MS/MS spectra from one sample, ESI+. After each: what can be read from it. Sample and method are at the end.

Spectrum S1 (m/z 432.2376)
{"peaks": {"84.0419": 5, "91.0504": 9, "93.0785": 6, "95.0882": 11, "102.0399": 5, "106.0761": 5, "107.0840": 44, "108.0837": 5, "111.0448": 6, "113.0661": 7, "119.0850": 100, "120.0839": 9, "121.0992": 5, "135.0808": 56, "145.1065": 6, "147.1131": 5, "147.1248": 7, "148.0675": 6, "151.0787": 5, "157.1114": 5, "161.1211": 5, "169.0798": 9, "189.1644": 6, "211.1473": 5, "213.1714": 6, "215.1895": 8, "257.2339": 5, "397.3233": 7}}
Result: Ion formula C24H34NO6+; adduct and structure open. Confidence 0.95. Eluted at 6.0 min.
Peak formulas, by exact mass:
  107.0840 = C8H11+
  111.0448 = C6H7O2+
  119.0850 = C9H11+
  121.0992 = C9H13+
  135.0808 = C9H11O+
  189.1644 = C14H21+
  211.1473 = C16H19+

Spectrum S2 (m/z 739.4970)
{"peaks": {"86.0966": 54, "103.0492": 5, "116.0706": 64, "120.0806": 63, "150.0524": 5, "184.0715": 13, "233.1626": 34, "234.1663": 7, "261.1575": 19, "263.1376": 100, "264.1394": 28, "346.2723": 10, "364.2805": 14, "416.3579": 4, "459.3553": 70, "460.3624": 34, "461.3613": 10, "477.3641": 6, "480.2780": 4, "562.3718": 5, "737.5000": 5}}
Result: Ion C42H67N4O7+, likely [M+H]+ of C42H66N4O7; structure open. Confidence 0.96. Eluted at 8.0 min.
Peak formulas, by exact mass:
  86.0966 = C5H12N+
  103.0492 = C3H7N2O2+
  116.0706 = C5H10NO2+
  120.0806 = C8H10N+
  184.0715 = C7H10N3O3+
  233.1626 = C14H21N2O+
  261.1575 = C15H21N2O2+
  263.1376 = C14H19N2O3+
  346.2723 = C22H36NO2+
  562.3718 = C32H52NO7+

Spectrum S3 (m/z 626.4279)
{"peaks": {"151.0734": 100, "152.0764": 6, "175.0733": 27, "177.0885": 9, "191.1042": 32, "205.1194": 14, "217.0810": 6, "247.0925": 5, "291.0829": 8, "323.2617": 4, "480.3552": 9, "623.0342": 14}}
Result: Ion C34H60NO9+, likely [M+NH4]+ of C34H56O9; structure open. Likely class: Prenol lipids. Confidence 0.91. Eluted at 7.3 min.
Peak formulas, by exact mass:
  151.0734 = C9H11O2+
  175.0733 = C11H11O2+
  191.1042 = C12H15O2+
  291.0829 = C15H15O6+
  480.3552 = C24H50NO8+

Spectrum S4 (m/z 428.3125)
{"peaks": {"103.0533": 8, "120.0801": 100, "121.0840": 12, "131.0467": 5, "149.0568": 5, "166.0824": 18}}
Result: Ion C27H42NO3+, likely [M+H]+ of C27H41NO3; structure open. Likely class: Carboxylic acids and derivatives. Confidence 1.00. Eluted at 8.3 min.
Peak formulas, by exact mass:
  103.0533 = C8H7+
  120.0801 = C8H10N+

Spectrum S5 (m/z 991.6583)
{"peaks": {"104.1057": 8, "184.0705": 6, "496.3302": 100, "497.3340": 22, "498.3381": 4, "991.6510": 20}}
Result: Ion formula C48H101N2O14P2+; adduct and structure open. Confidence 0.98. Eluted at 6.7 min.
Peak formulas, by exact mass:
  104.1057 = C5H14NO+

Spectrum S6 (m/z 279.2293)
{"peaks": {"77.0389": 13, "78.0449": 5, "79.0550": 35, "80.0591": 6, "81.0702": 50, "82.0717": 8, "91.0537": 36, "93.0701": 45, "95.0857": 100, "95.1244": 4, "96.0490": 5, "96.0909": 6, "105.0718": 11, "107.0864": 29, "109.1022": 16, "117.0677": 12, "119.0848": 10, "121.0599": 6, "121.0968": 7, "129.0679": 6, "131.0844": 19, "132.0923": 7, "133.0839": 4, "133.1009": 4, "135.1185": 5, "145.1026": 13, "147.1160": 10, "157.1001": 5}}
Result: Ion formula C18H31O2+; adduct and structure open. Confidence 1.00. Eluted at 6.8 min.
Peak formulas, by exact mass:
  77.0389 = C6H5+
  79.0550 = C6H7+
  81.0702 = C6H9+
  91.0537 = C7H7+
  93.0701 = C7H9+
  95.0857 = C7H11+
  107.0864 = C8H11+
  109.1022 = C8H13+
  119.0848 = C9H11+
  129.0679 = C10H9+
  131.0844 = C10H11+
  133.1009 = C10H13+
  147.1160 = C11H15+

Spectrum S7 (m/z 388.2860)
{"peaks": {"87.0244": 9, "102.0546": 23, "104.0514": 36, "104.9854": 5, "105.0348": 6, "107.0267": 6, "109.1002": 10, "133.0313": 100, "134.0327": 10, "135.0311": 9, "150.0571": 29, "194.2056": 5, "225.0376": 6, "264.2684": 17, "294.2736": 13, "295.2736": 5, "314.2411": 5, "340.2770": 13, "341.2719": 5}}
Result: Level 3: C21H41NO3S | [M+H]+ | Met-C16:0 or isomer | CCCCCCCCCCCCCCCC(=O)NC(CCSC)C(=O)O Chain, branch and double-bond positions are not determined. Eluted at 8.3 min.
Peak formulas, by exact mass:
  87.0244 = C4H7S+
  102.0546 = C4H8NO2+
  104.0514 = C4H10NS+
  109.1002 = C8H13+
  133.0313 = C5H9O2S+
  150.0571 = C5H12NO2S+
  264.2684 = C18H34N+

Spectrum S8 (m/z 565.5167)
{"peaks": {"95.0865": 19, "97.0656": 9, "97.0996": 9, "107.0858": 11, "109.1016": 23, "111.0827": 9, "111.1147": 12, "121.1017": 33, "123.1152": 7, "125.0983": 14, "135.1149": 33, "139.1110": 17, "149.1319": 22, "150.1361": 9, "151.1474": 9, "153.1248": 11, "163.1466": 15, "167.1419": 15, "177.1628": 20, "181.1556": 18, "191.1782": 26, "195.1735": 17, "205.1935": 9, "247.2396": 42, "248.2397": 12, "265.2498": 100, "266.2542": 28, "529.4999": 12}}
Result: Ion formula C36H69O4+; adduct and structure open. Likely class: Fatty Acyls. Confidence 1.00. Eluted at 8.8 min.
Peak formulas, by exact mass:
  95.0865 = C7H11+
  97.0656 = C6H9O+
  97.0996 = C7H13+
  107.0858 = C8H11+
  109.1016 = C8H13+
  121.1017 = C9H13+
  123.1152 = C9H15+
  135.1149 = C10H15+
  139.1110 = C9H15O+
  149.1319 = C11H17+
  151.1474 = C11H19+
  163.1466 = C12H19+
  167.1419 = C11H19O+
  177.1628 = C13H21+
  191.1782 = C14H23+
  195.1735 = C13H23O+
  205.1935 = C15H25+
  247.2396 = C18H31+
  265.2498 = C18H33O+
  529.4999 = C36H65O2+ (2 H2O lost)

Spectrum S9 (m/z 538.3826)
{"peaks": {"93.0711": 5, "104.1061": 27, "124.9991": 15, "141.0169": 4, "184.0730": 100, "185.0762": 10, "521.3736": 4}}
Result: Fragments are those of a lysophosphatidylcholine. Mass fits LPC 19:0, C27H56NO7P, as [M+H]+. Eluted at 7.8 min.
Peak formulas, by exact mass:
  93.0711 = C7H9+
  104.1061 = C5H14NO+
  124.9991 = C2H6O4P+
  141.0169 = C6H5O4+
  184.0730 = C5H15NO4P+

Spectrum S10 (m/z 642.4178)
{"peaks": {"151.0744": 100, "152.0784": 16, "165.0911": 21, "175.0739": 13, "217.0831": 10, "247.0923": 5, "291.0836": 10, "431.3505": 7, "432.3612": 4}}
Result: Ion C34H60NO10+, likely [M+NH4]+ of C34H56O10; structure open. Confidence 0.90. Eluted at 6.5 min.
Peak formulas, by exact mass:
  151.0744 = C9H11O2+
  165.0911 = C10H13O2+
  175.0739 = C11H11O2+
  217.0831 = C13H13O3+
  291.0836 = C15H15O6+
  431.3505 = C28H47O3+
  432.3612 = C31H46N+

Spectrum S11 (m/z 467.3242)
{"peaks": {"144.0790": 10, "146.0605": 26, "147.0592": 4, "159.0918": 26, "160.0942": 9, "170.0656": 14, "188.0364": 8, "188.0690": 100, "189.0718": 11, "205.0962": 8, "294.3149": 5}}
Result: [M+H]+ of FA 18:2 amide of tryptophan, C29H42N2O3; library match, given at the level the spectrum supports. Eluted at 8.0 min.
Peak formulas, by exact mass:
  144.0790 = C10H10N+
  146.0605 = C9H8NO+
  159.0918 = C10H11N2+
  188.0690 = C11H10NO2+
  205.0962 = C11H13N2O2+

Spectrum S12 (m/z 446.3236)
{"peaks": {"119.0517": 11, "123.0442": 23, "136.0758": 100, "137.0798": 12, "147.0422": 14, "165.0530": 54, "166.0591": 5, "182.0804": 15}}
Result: Ion formula C27H44NO4+; adduct and structure open. Confidence 1.00. Eluted at 7.9 min.
Peak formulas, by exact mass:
  123.0442 = C7H7O2+
  136.0758 = C8H10NO+
  147.0422 = C9H7O2+
  165.0530 = C9H9O3+
  182.0804 = C9H12NO3+

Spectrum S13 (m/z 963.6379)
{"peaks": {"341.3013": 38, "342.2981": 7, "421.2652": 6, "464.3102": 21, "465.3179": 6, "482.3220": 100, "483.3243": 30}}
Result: Ion formula C46H97N2O14P2+; adduct and structure open. Confidence 0.95. Eluted at 7.2 min.
Peak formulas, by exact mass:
  341.3013 = C21H41O3+
  342.2981 = C20H40NO3+

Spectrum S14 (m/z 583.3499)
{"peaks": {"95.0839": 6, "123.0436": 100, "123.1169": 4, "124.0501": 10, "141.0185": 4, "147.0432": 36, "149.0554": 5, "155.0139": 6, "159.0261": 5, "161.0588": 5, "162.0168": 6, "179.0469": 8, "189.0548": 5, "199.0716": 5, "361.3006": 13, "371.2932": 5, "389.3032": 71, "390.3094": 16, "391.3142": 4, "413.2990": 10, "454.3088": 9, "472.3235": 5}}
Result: Ion C31H51O10+, likely [M+H]+ of C31H50O10; structure open. Confidence 0.90. Eluted at 6.9 min.
Peak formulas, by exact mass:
  95.0839 = C7H11+
  123.0436 = C7H7O2+
  123.1169 = C9H15+
  141.0185 = C6H5O4+
  147.0432 = C9H7O2+
  161.0588 = C10H9O2+
  179.0469 = C13H7O+
  189.0548 = C11H9O3+
  371.2932 = C25H39O2+
  389.3032 = C25H41O3+

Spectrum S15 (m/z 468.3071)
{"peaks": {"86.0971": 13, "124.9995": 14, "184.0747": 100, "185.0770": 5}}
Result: Ion formula C22H47NO7P+; adduct and structure open. Likely class: Glycerophospholipids. Confidence 1.00. Eluted at 6.0 min.
Peak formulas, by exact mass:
  86.0971 = C5H12N+
  124.9995 = C2H6O4P+
  184.0747 = C12H10NO+

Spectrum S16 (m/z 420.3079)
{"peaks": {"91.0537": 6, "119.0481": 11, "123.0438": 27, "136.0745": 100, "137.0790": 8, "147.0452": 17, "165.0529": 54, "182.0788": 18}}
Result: Tyr-C16:0, C25H41NO4, [M+H]+, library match (level 2). SMILES CCCCCCCCCCCCCCCC(=O)NC(Cc1ccc(O)cc1)C(=O)O Chain isomers are possible. Eluted at 7.8 min.
Peak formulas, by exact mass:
  91.0537 = C7H7+
  119.0481 = C8H7O+
  123.0438 = C7H7O2+
  136.0745 = C8H10NO+
  165.0529 = C9H9O3+
  182.0788 = C9H12NO3+

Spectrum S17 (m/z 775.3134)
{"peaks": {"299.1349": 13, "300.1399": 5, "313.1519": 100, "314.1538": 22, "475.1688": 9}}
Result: Ion C40H47N4O12+, likely [M+H]+ of C40H46N4O12; structure open. Likely class: Tetrapyrroles and derivatives. Confidence 0.97. Eluted at 5.7 min.

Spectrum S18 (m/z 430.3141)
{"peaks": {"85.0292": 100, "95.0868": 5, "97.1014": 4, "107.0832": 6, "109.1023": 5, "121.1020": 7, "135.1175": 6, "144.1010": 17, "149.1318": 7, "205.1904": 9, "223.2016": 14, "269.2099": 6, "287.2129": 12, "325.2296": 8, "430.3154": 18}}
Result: Level 3: CAR 16:1;O2 | C23H43NO6 | [M+H]+. Only the carbons, unsaturation and extra oxygens of the chain are known. Eluted at 5.8 min.
Peak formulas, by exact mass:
  85.0292 = C4H5O2+
  97.1014 = C7H13+
  109.1023 = C8H13+
  121.1020 = C9H13+
  135.1175 = C10H15+
  144.1010 = C7H14NO2+
  149.1318 = C11H17+
  269.2099 = C16H29O3+
  430.3154 = C23H44NO6+ (precursor)

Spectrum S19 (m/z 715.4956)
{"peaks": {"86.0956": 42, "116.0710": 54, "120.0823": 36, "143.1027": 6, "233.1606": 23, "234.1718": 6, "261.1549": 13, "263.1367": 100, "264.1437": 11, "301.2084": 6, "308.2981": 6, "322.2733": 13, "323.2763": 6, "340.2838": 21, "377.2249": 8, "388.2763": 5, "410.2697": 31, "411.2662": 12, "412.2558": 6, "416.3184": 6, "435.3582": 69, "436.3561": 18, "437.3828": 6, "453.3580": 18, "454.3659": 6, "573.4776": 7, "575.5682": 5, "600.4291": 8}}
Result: Ion C40H67N4O7+, likely [M+H]+ of C40H66N4O7; structure open. Likely class: Polypeptides. Confidence 0.93. Eluted at 8.3 min.
Peak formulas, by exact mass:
  86.0956 = C5H12N+
  116.0710 = C5H10NO2+
  233.1606 = C9H21N4O3+
  261.1549 = C10H21N4O4+
  263.1367 = C14H19N2O3+
  264.1437 = C11H22NO6+
  301.2084 = C15H29N2O4+
  322.2733 = C20H36NO2+
  340.2838 = C20H38NO3+
  410.2697 = C26H36NO3+
  411.2662 = C25H35N2O3+
  412.2558 = C24H34N3O3+
  436.3561 = C30H46NO+
  437.3828 = C25H49N4O2+

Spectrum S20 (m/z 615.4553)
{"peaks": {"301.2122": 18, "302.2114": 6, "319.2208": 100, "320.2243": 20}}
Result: Ion formula C36H64NaO6+; adduct and structure open. Likely class: Fatty Acyls. Confidence 0.96. Eluted at 6.8 min.
Peak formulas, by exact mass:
  319.2208 = C18H32NaO3+

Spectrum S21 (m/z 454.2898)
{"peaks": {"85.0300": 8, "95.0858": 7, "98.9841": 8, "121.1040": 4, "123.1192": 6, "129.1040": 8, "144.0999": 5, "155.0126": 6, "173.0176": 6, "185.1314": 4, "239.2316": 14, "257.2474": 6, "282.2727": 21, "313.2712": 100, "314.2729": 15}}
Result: LPE 16:0, C21H44NO7P, [M+H]+; lysophosphatidylethanolamine by its class-specific fragments. Eluted at 6.6 min.
Peak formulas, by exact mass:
  95.0858 = C7H11+
  98.9841 = H4O4P+
  144.0999 = C7H14NO2+
  185.1314 = C14H17+
  257.2474 = C16H33O2+
  313.2712 = C19H37O3+

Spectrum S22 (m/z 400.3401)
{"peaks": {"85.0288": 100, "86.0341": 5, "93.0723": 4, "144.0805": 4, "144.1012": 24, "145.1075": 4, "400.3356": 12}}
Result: Ion formula C23H46NO4+; adduct and structure open. Likely class: Fatty Acyls. Confidence 1.00. Eluted at 8.8 min.
Peak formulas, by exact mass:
  85.0288 = C4H5O2+
  144.0805 = C10H10N+
  144.1012 = C7H14NO2+

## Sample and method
Source: Mus musculus
Instrument: maXis
Sample: treatment: gavage of phenylalanocholic, leucocholic and tyrosocholic acid mix; extract: methanol-water (7:3); health: healthy; method: C18 reverse phase, ESI positive, maXis Impact HD; background: antibiotic treated (ampicillin, vancomycin, neomycin, metronidazole); material: ileum
Study: Antibiotic Mice All Tissue
